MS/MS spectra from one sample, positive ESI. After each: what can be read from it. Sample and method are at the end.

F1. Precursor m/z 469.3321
423.3269  999 = C29H43O2+ | 469.3332  744 = C30H45O4+ (precursor) | 219.1744  690 = C15H23O+ | 201.1638  636 = C15H21+ | 205.1587  614 = C14H21O+ | 405.3161  577 = C29H41O+ | 187.1483  524 = C14H19+ | 173.1326  424 = C13H17+ | 175.1480  423 = C13H19+ | 159.1168  392 = C12H15+ | 451.3221  376 = C30H43O3+ | 217.1595  375 = C15H21O+ | 109.1016  364 = C8H13+ | 121.1017  348 = C9H13+
Assignment: Composition C30H45O4+; not identified further. Retention 275 s.

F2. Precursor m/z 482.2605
153.1275  999 = C10H17O+ | 133.0497  438 = C5H9O4+ | 115.0394  389 = C5H7O3+ | 97.0290  170 = C5H5O2+ | 394.9918  148 | 135.1170  143 = C10H15+ | 315.1808  91 = C16H27O6+ | 87.0445  78 = C4H7O2+ | 231.1387  70 = C15H19O2+ | 310.1299  65 | 69.0706  60 = C5H9+ | 177.1275  59 = C12H17O+ | 125.1327  57 = C9H17+ | 295.1021  53 = C11H19O9+
Assignment: Likely formula C21H36O11 ([M+NH4]+, ion C21H40NO11+). Retention 264 s.

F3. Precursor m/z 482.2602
153.1276  999 = C10H17O+ | 115.0394  118 = C5H7O3+ | 133.0498  115 = C5H9O4+ | 306.0582  78 | 135.1170  75 = C10H15+ | 97.0289  61 = C5H5O2+ | 304.0536  60 | 305.0557  48 | 85.0290  39 | 93.0704  28 | 303.0497  25 | 87.0446  24 | 145.0496  23 | 71.0499  23
Assignment: Likely formula C21H36O11 ([M+NH4]+, ion C21H40NO11+). Retention 280 s.
Candidates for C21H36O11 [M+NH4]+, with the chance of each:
13% C=CC1(C)CCC(C(C)(C)OC2OC(COC3OCC(O)(CO)C3O)C(O)C(O)C2O)O1
4% CC1(C)C2CCC(O)(COC3OC(COC4OCC(O)(CO)C4O)C(O)C(O)C3O)C1C2
4% CC1(C)OC2(C)CCC1CC2OC1OC(COC2OCC(O)(CO)C2O)C(O)C(O)C1O
4% Linalool oxide D 3-[apiosyl-(1->6)-glucoside], C=CC1(C)CCC(OC2OC(COC3OCC(O)(CO)C3O)C(O)C(O)C2O)C(C)(C)O1
75% other

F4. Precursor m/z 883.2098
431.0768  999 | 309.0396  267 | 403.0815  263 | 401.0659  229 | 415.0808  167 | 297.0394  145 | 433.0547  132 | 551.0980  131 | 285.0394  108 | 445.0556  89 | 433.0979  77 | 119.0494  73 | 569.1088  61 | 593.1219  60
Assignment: Not annotated. Retention 284 s.

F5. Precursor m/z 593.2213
593.2212  999 = C27H38NaO13+ (precursor) | 303.0502  323 = C15H11O7+ | 203.0524  110 = C6H12NaO6+ | 234.0863  89 = C11H15NaO4+• | 123.0444  66 = C7H7O2+ | 383.1458  61 = C20H24NaO6+ | 441.0806  52 | 431.1685  41 = C21H28NaO8+ | 287.0552  37 = C15H11O6+ | 235.0942  37 = C11H16NaO4+ | 315.0503  29 = C16H11O7+ | 423.0728  27 | 381.1169  27 | 139.0389  25 = C7H7O3+
Assignment: Likely formula C27H38O13 ([M+Na]+, ion C27H38NaO13+). Retention 253 s.

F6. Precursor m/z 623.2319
623.2313  999 = C28H40NaO14+ (precursor) | 413.1576  175 = C21H26NaO7+ | 203.0527  172 = C6H12NaO6+ | 234.0863  142 = C11H15NaO4+• | 235.0938  40 = C11H16NaO4+ | 461.1783  39 = C22H30NaO9+ | 201.0367  35 = C6H10NaO6+ | 232.0704  24 = C11H13NaO4+• | 411.1260  22 = C17H24NaO10+ | 443.1682  21 = C22H28NaO8+ | 395.1322  14 | 185.0417  14 = C6H10NaO5+ | 211.0968  14 = C11H15O4+ | 381.1163  13 = C16H22NaO9+
Assignment: Likely formula C28H40O14 ([M+Na]+, ion C28H40NaO14+). Likely class: Lignan glycosides. Retention 255 s.
Candidates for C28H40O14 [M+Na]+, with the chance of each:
19% COc1cc(C(OC2OC(CO)C(O)C(O)C2O)C(CO)Oc2c(OC)cc(CCCO)cc2OC)cc(OC)c1O (in silico)
81% other

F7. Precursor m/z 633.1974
181.0861  999 = C10H13O3+ | 163.0391  980 = C9H7O3+ | 139.0392  813 = C7H7O3+ | 301.0708  487 = C16H13O6+ | 329.1017  330 = C18H17O6+ | 301.1075  246 = C17H17O5+ | 343.1169  222 = C19H19O6+ | 463.1405  217 = C26H23O8+ | 283.0606  186 = C16H11O5+ | 341.1023  176 = C19H17O6+ | 123.0446  163 = C7H7O2+ | 325.1072  146 = C19H17O5+ | 135.0445  124 = C8H7O2+ | 179.0336  114 = C9H7O4+
Assignment: Likely formula C34H32O12 ([M+H]+, ion C34H33O12+). Retention 283 s.

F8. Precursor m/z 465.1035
303.0501  999 = C15H11O7+ | 153.1275  934 | 133.0497  164 = C5H9O4+ | 115.0394  157 = C5H7O3+ | 135.1170  96 = C10H15+ | 85.0290  85 = C4H5O2+ | 97.0289  64 = C5H5O2+ | 145.0497  44 = C6H9O4+ | 87.0447  36 | 127.0394  27 | 93.0703  26 | 219.1013  24 | 69.0343  24 | 81.0705  24
Assignment: Composition C21H21O12+; not identified further. Likely class: Flavonoids. Retention 278 s.

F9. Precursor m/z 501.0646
325.0322  999 = C15H10NaO7+ | 501.0652  212 = C21H18NaO13+ (precursor) | 199.0217  99 = C6H8NaO6+ | 455.1980  35 | 123.0438  25
Assignment: Likely formula C21H18O13 ([M+Na]+, ion C21H18NaO13+). Likely class: Flavonoids. Retention 281 s.
Candidates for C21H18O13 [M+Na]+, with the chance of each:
30% Quercetin-3-O-glucuronide, O=C(O)C1OC(Oc2c(-c3ccc(O)c(O)c3)oc3cc(O)cc(O)c3c2=O)C(O)C(O)C1O
70% other

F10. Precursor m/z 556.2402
163.0754  999 = C10H11O2+ | 327.1228  524 | 197.0810  416 = C10H13O4+ | 359.1486  338 = C20H23O6+ | 131.0491  254 = C9H7O+ | 179.0708  246 = C10H11O3+ | 377.1592  107 = C20H25O7+ | 347.1492  79 = C19H23O6+ | 137.0602  66 = C8H9O2+ | 85.0290  64 = C4H5O2+ | 153.0546  53 = C8H9O3+ | 181.0863  52 = C10H13O3+ | 169.0860  51 = C9H13O3+ | 161.0610  46
Assignment: Likely formula C26H34O12 ([M+NH4]+, ion C26H38NO12+). Retention 273 s.

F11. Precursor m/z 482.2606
153.1276  999 = C10H17O+ | 133.0497  430 = C5H9O4+ | 115.0394  361 = C5H7O3+ | 135.1170  161 = C10H15+ | 97.0289  128 = C5H5O2+ | 87.0447  97 = C4H7O2+ | 145.0499  76 = C6H9O4+ | 85.0291  74 = C4H5O2+ | 315.1804  71 = C16H27O6+ | 285.1701  55 = C15H25O5+ | 71.0499  54 = C4H7O+ | 69.0342  48 = C4H5O+ | 165.1279  47 = C11H17O+ | 125.1330  47 = C9H17+
Assignment: Likely formula C21H36O11 ([M+NH4]+, ion C21H40NO11+). Retention 262 s.

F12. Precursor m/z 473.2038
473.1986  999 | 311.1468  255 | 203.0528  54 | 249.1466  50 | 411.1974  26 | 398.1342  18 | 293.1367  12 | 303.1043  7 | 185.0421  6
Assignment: Unknown. Retention 269 s.

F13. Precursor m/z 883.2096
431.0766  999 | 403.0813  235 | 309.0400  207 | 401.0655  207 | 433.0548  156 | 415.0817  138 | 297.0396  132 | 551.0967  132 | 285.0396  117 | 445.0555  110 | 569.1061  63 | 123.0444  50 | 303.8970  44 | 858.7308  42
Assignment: Unassigned. Retention 286 s.

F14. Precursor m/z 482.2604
153.1276  999 = C10H17O+ | 115.0394  241 = C5H7O3+ | 133.0498  233 = C5H9O4+ | 135.1171  87 = C10H15+ | 97.0290  73 = C5H5O2+ | 87.0447  51 = C4H7O2+ | 145.0495  30 | 69.0342  28 | 71.0499  28 | 93.0704  27 | 295.1017  26 | 85.0292  26
Assignment: Likely formula C21H36O11 ([M+NH4]+, ion C21H40NO11+). Retention 278 s.
Candidates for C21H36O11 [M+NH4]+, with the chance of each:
13% C=CC1(C)CCC(C(C)(C)OC2OC(COC3OCC(O)(CO)C3O)C(O)C(O)C2O)O1
4% CC1(C)C2CCC(O)(COC3OC(COC4OCC(O)(CO)C4O)C(O)C(O)C3O)C1C2
4% CC1(C)OC2(C)CCC1CC2OC1OC(COC2OCC(O)(CO)C2O)C(O)C(O)C1O
4% Linalool oxide D 3-[apiosyl-(1->6)-glucoside], C=CC1(C)CCC(OC2OC(COC3OCC(O)(CO)C3O)C(O)C(O)C2O)C(C)(C)O1
75% other

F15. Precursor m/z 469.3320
405.3158  999 = C29H41O+ | 273.0762  913 | 187.1483  798 = C14H19+ | 205.1596  758 = C14H21O+ | 201.1639  717 = C15H21+ | 469.3344  641 = C30H45O4+ (precursor) | 423.3283  592 = C29H43O2+ | 219.1757  488 | 451.3252  487 | 255.0673  464 | 199.1490  439 = C15H19+ | 119.0863  395 = C9H11+ | 159.1173  326 = C12H15+ | 177.1646  316 = C13H21+
Assignment: Composition C30H45O4+; not identified further. Likely class: Prenol lipids. Retention 281 s.

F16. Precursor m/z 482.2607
153.1275  999 = C10H17O+ | 133.0497  487 = C5H9O4+ | 115.0393  450 = C5H7O3+ | 135.1170  167 = C10H15+ | 97.0289  139 = C5H5O2+ | 87.0446  113 = C4H7O2+ | 315.1804  88 = C16H27O6+ | 145.0497  71 = C6H9O4+ | 85.0290  67 = C4H5O2+ | 125.1328  63 = C9H17+ | 285.1699  61 = C15H25O5+ | 165.1276  58 = C11H17O+ | 71.0499  52 = C4H7O+ | 69.0343  51 = C4H5O+
Assignment: Likely formula C21H36O11 ([M+NH4]+, ion C21H40NO11+). Retention 263 s.

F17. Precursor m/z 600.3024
167.0705  999 = C9H11O3+ | 405.1912  535 = C22H29O7+ | 193.0861  294 = C11H13O3+ | 355.1534  290 | 387.1803  251 | 163.0755  200 = C10H11O2+ | 177.0916  80 = C11H13O2+ | 179.0700  80 = C10H11O3+ | 181.0864  77 = C10H13O3+ | 233.1166  64 = C14H17O3+ | 237.1125  63 = C13H17O4+ | 335.0640  55 | 251.1275  53 = C14H19O4+ | 405.1417  47
Assignment: Likely formula C29H42O12 ([M+NH4]+, ion C29H46NO12+). Retention 276 s.

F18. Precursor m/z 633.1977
181.0862  999 = C10H13O3+ | 163.0391  966 = C9H7O3+ | 139.0392  759 = C7H7O3+ | 301.0710  480 = C16H13O6+ | 329.1025  332 = C18H17O6+ | 301.1074  252 = C17H17O5+ | 343.1187  209 = C19H19O6+ | 463.1396  179 = C26H23O8+ | 283.0604  160 = C16H11O5+ | 341.1010  159 = C19H17O6+ | 135.0444  152 = C8H7O2+ | 123.0441  145 = C7H7O2+ | 179.0342  124 = C9H7O4+ | 193.0865  116 = C11H13O3+
Assignment: Likely formula C34H32O12 ([M+H]+, ion C34H33O12+). Retention 286 s.

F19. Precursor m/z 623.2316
623.2313  999 = C28H40NaO14+ (precursor) | 413.1577  181 = C21H26NaO7+ | 203.0527  166 = C6H12NaO6+ | 234.0865  125 = C11H15NaO4+• | 235.0942  45 = C11H16NaO4+ | 201.0370  35 = C6H10NaO6+ | 443.1686  32 = C22H28NaO8+ | 411.1255  20 = C17H24NaO10+ | 232.0703  19 = C11H13NaO4+• | 211.0963  12 = C11H15O4+ | 233.0797  12 = C11H14NaO4+ | 231.0621  10 = C11H12NaO4+ | 601.9760  10 | 282.0508  8
Assignment: Likely formula C28H40O14 ([M+Na]+, ion C28H40NaO14+). Likely class: Lignan glycosides. Retention 257 s.
Candidates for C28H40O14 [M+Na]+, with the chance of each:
19% COc1cc(C(OC2OC(CO)C(O)C(O)C2O)C(CO)Oc2c(OC)cc(CCCO)cc2OC)cc(OC)c1O (in silico)
81% other

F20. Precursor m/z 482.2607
153.1276  999 = C10H17O+ | 133.0498  226 = C5H9O4+ | 115.0394  223 = C5H7O3+ | 135.1169  81 = C10H15+ | 97.0290  76 = C5H5O2+ | 87.0446  55 = C4H7O2+ | 85.0291  35 | 71.0498  29 | 93.0704  28 | 69.0343  27 | 145.0500  24 | 295.1036  23 | 259.0813  22
Assignment: Likely formula C21H36O11 ([M+NH4]+, ion C21H40NO11+). Retention 276 s.
Candidates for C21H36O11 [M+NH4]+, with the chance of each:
13% C=CC1(C)CCC(C(C)(C)OC2OC(COC3OCC(O)(CO)C3O)C(O)C(O)C2O)O1
4% CC1(C)C2CCC(O)(COC3OC(COC4OCC(O)(CO)C4O)C(O)C(O)C3O)C1C2
4% CC1(C)OC2(C)CCC1CC2OC1OC(COC2OCC(O)(CO)C2O)C(O)C(O)C1O
4% Linalool oxide D 3-[apiosyl-(1->6)-glucoside], C=CC1(C)CCC(OC2OC(COC3OCC(O)(CO)C3O)C(O)C(O)C2O)C(C)(C)O1
75% other

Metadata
Organism or sample type: Quercus muehlenbergii
Instrument: Orbitrap Fusion
Sample: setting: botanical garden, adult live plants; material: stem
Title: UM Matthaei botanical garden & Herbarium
Tags: Plant peptides
